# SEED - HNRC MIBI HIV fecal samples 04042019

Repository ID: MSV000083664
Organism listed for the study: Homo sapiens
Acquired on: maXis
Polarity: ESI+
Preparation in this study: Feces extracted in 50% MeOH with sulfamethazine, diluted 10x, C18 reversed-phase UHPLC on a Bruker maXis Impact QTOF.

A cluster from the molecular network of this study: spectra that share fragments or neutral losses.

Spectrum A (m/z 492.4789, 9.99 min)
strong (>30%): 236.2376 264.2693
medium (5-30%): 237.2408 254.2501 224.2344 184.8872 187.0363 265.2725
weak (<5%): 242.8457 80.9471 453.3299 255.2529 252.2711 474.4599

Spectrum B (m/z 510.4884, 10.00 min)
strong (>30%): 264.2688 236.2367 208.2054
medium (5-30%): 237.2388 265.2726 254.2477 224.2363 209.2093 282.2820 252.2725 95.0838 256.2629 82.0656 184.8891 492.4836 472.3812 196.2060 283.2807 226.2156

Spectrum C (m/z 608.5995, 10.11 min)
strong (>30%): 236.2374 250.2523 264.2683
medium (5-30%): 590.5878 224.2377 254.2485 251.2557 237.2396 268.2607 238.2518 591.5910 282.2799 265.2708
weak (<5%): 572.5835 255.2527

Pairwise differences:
B vs A: delta m/z 18.0095, +H2O
C vs A: delta m/z 116.1206, +C7H16O

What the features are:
B: [M+H]+ of Cer 32:1;O2, C32H63NO3.
A: Fragments are those of a ceramide. Mass fits Cer 32:1;O2, C32H63NO3, as [M+H-H2O]+. Sum composition; the individual chains are not resolved.
C: ceramide; Cer 39:1;O2; C39H77NO3; [M+H]+.
